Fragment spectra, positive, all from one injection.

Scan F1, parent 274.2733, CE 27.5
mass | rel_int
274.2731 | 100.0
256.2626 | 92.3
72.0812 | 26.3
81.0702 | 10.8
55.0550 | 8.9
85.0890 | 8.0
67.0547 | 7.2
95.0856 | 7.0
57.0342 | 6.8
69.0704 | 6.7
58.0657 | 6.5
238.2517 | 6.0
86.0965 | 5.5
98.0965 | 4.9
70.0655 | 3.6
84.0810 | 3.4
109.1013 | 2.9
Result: C16H36NO2+; most likely C16H35NO2 as [M+H]+. No structure assigned. Estimated probability 0.98.

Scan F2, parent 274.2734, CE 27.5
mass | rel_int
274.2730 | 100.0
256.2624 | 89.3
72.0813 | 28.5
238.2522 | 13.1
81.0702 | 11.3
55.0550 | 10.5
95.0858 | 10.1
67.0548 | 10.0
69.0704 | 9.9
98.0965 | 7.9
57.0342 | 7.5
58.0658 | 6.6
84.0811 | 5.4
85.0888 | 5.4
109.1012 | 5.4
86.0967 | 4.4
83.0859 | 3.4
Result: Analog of 1-(hydroxyamino)pentadecan-2-ol (CCCCCCCCCCCCCC(O)CNO); mass difference +14.0157, +CH2. Ion C16H36NO2+, neutral C16H35NO2. The formula is firmer than the structure.

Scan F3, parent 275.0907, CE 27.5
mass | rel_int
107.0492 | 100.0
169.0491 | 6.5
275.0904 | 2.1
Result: Best structure, with high confidence: phloretin, O=C(CCc1ccc(O)cc1)c1c(O)cc(O)cc1O (C15H14O5, [M+H]+). Likely class: Linear 1,3-diarylpropanoids. Estimated probability 0.93.
Structure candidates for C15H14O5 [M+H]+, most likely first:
- phloretin, O=C(CCc1ccc(O)cc1)c1c(O)cc(O)cc1O 0.93
- other 0.07

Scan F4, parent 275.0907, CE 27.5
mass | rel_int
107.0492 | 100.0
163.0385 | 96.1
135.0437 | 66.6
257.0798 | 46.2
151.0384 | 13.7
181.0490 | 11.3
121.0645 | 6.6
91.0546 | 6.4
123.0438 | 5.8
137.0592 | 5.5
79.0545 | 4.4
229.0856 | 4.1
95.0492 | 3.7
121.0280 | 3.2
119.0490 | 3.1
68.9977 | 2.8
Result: The ion is C15H15O5+. Likely class: Stilbenes. Estimated probability 1.00.

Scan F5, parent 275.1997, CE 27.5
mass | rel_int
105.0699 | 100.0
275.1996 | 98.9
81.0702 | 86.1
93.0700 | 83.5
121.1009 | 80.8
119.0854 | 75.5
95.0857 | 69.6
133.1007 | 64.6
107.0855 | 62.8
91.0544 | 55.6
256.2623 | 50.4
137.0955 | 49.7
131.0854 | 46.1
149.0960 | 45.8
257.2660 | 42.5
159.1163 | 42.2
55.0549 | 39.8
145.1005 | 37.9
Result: The ion is C18H27O2+. Likely class: Fatty Acyls. Estimated probability 1.00.

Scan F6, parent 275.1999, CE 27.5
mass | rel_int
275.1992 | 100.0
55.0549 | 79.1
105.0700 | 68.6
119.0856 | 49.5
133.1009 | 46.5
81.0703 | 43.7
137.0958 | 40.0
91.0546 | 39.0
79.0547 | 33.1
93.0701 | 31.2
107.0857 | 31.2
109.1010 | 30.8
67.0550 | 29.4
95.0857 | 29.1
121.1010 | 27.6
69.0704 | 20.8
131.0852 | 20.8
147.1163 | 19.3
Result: The ion is C18H27O2+. Estimated probability 1.00.

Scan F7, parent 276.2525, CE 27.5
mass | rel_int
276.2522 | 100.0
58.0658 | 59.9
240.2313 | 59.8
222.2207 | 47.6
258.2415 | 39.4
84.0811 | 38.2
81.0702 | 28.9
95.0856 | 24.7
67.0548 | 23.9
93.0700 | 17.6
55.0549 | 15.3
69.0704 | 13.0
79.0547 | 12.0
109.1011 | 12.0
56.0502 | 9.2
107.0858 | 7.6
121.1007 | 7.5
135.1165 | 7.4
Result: C15H34NO3+; most likely C15H33NO3 as [M+H]+. No structure assigned. Estimated probability 0.94.

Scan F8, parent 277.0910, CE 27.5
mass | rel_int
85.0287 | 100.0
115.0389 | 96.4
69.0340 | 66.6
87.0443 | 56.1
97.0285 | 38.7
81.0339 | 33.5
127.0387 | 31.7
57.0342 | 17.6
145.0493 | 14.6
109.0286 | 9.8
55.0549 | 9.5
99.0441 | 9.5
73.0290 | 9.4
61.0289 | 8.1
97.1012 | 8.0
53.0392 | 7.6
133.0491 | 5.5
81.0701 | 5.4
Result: The ion is C11H17O8+. Estimated probability 1.00.

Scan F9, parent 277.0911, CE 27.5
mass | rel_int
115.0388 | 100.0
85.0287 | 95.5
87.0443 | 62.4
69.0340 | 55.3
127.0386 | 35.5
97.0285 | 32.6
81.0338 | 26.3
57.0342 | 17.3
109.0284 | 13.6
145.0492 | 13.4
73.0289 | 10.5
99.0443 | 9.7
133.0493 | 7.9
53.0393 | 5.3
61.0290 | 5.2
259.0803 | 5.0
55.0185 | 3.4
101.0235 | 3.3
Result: The ion is C11H17O8+. Estimated probability 1.00.

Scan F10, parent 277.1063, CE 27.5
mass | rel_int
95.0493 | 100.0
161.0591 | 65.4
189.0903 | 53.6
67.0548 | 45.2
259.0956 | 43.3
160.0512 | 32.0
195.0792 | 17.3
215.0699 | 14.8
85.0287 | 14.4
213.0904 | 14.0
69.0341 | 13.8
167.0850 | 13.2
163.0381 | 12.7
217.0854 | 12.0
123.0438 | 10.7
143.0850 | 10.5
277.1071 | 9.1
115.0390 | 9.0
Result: C15H17O5+; most likely C15H16O5 as [M+H]+. No structure assigned. Estimated probability 0.79.

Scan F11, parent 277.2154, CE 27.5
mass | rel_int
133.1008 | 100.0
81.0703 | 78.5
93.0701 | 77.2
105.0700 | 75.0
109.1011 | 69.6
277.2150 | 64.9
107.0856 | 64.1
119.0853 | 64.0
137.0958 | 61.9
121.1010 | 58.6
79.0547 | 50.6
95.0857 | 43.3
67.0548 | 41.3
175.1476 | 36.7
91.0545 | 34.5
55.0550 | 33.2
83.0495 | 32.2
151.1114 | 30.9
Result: The ion is C18H29O2+. Estimated probability 0.99.

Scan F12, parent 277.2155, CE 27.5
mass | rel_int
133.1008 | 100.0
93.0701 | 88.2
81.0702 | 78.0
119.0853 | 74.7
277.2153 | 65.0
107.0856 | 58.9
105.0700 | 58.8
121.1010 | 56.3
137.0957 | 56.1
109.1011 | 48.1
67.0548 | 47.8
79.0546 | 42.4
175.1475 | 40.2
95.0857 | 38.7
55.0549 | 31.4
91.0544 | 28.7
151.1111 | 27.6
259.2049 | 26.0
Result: The ion is C18H29O2+. Estimated probability 1.00.

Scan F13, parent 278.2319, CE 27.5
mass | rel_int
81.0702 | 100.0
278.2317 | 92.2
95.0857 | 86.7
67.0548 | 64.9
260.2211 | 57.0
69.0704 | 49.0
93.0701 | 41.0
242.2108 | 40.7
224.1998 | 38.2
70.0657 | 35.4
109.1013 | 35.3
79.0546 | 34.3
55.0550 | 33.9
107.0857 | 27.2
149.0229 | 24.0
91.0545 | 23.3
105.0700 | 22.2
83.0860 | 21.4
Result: C14H32NO4+; most likely C14H31NO4 as [M+H]+. No structure assigned. Estimated probability 0.97.

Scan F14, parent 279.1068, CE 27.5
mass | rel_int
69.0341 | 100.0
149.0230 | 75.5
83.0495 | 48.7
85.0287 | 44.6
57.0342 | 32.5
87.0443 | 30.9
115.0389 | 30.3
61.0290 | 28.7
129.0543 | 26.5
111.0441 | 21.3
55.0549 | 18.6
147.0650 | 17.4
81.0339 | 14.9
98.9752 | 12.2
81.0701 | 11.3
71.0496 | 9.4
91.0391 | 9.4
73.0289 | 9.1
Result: The ion is C11H19O8+. Estimated probability 0.98.

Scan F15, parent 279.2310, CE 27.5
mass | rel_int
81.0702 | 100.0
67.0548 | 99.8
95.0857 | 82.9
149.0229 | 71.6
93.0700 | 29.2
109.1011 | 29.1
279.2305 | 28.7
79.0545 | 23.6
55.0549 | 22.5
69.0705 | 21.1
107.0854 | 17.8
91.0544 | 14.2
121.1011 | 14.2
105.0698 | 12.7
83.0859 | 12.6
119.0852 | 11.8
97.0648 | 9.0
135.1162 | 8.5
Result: The ion is C18H31O2+. Estimated probability 1.00.

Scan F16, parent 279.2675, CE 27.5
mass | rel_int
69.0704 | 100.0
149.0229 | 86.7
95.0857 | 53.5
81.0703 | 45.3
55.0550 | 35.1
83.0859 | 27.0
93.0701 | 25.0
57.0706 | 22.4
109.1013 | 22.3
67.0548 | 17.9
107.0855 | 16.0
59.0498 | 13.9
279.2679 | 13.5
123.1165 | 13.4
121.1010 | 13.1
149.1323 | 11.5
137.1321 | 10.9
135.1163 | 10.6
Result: The ion is C19H35O+. Estimated probability 1.00.

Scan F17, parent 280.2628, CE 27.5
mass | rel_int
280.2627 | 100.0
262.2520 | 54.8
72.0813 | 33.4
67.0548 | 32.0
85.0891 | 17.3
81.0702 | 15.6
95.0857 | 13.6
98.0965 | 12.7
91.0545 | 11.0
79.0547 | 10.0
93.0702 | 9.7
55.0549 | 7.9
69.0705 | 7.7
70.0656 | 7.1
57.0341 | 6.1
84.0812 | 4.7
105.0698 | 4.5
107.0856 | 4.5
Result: The ion is C18H34NO+. Estimated probability 0.98.

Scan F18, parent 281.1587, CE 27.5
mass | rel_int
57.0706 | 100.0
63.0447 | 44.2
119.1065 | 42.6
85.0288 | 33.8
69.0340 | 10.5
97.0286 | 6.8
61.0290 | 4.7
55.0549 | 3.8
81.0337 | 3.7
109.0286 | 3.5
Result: C12H25O7+; most likely C12H24O7 as [M+H]+. No structure assigned. Estimated probability 0.98.
Structure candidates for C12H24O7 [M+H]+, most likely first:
- 2-(2-butoxyethoxy)-6-(hydroxymethyl)oxane-3,4,5-triol, CCCCOCCOC1OC(CO)C(O)C(O)C1O (in silico) 0.22
- other 0.78

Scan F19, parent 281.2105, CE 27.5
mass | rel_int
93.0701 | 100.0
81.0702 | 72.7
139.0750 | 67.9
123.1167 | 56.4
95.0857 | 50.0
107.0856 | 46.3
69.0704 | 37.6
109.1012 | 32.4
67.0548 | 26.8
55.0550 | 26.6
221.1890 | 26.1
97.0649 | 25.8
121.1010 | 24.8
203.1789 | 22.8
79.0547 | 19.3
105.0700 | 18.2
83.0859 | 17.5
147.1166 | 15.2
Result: The ion is C17H29O3+. Estimated probability 1.00.

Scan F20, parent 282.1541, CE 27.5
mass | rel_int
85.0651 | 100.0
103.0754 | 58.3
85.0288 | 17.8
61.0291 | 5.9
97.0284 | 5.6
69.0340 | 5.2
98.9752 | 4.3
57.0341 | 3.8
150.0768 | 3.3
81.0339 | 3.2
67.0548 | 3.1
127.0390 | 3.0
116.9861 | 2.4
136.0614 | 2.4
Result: C11H24NO7+; most likely C11H20O7 as [M+NH4]+. No structure assigned. Estimated probability 0.98.

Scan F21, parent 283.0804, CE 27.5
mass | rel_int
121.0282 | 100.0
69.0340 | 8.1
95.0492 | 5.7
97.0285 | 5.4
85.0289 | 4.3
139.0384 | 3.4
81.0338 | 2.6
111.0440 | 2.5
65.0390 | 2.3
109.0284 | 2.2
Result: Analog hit: Glucopyranose, 1-O-[(2E)-3-(2-hydroxyphenyl)-1-oxo-2-propen-1-yl]- | O=C(C=Cc1ccccc1O)OC1OC(CO)C(O)C(O)C1O | [M+H-H2O]+ | delta -26.0157 | -C2H2. That gives C13H15O7+. Treat the relationship as a lead only.

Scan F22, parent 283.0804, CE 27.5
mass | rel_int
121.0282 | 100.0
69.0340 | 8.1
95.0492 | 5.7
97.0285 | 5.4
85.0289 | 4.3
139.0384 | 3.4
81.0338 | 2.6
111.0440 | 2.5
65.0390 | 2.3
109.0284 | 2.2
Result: Level 3: related to the [M+H-H2O]+ ion of Glucopyranose, 1-O-[(2E)-3-(2-hydroxyphenyl)-1-oxo-2-propen-1-yl]-, O=C(C=Cc1ccccc1O)OC1OC(CO)C(O)C(O)C1O, with -C2H2 (-26.0157 Da). That gives C13H15O7+. The scaffold is a hypothesis.

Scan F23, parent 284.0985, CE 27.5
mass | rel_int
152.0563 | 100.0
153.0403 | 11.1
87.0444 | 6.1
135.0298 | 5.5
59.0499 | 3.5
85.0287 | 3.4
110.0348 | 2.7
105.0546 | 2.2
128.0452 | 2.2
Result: C10H14N5O5+; most likely C10H13N5O5 as [M+H]+. No structure assigned. Likely class: Purine nucleosides. Estimated probability 1.00.
Structure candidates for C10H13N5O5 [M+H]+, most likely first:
- Guanosine, Nc1nc2c(ncn2C2OC(CO)C(O)C2O)c(=O)[nH]1 0.43
- other 0.57

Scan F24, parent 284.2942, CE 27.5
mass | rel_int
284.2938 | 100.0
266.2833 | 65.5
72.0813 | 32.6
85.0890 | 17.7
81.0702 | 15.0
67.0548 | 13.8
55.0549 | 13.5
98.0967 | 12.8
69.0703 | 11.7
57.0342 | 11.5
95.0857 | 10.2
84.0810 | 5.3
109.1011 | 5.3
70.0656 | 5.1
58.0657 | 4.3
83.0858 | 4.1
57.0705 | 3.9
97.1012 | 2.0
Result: C18H38NO+; most likely C18H37NO as [M+H]+. No structure assigned. Estimated probability 0.91.

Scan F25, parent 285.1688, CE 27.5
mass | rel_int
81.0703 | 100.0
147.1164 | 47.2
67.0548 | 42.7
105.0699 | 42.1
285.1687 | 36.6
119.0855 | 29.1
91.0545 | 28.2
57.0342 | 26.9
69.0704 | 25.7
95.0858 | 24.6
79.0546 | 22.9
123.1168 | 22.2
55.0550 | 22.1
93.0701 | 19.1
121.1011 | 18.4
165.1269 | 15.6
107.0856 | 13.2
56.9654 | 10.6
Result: The ion is C15H25O5+. Estimated probability 0.99.

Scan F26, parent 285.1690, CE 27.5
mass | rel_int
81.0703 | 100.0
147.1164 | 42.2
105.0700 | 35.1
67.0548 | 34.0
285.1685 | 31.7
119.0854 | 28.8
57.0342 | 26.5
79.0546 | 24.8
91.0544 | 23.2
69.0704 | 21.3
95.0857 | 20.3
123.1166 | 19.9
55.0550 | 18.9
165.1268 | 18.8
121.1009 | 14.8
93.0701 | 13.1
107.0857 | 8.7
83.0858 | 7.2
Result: The ion is C15H25O5+. Estimated probability 0.99.

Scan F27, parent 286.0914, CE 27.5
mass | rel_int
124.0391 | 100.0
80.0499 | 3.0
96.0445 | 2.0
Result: The ion is C12H16NO7+. Estimated probability 1.00.
Structure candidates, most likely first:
- Buchananine, O=C(OCC1OC(O)C(O)C(O)C1O)c1cccnc1 as [M+H]+ 0.25
- O=CC(O)C(O)C(O)C(O)COC(=O)c1ccncc1 as [M+H]+ 0.06
- O=CC(O)C(O)C(O)C(O)COC(=O)c1cccnc1 as [M+H]+ 0.05
- N-Glucosylnicotinate, O=C(O)c1ccc[n+](C2OC(CO)C(O)C(O)C2O)c1 as [M]+ 0.03
- other 0.61

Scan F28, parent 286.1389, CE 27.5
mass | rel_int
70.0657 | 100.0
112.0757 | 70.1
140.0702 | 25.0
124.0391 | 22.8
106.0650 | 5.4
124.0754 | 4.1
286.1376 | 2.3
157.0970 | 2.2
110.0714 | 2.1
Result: C12H20N3O5+; most likely C12H19N3O5 as [M+H]+. No structure assigned. Estimated probability 0.95.

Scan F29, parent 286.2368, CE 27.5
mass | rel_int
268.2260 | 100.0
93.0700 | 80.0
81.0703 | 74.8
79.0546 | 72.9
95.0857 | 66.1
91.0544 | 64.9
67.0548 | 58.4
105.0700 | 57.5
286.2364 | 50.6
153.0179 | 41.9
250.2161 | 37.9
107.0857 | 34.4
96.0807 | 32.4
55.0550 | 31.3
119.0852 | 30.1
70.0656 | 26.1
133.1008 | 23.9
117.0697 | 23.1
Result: The ion is C16H32NO3+. Estimated probability 0.99.

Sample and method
Organism listed for the study: Nerium oleander
Acquired on: Q Exactive
Data set: Reference metabolome of Nerium oleander, several tissues, redundant spectra removed
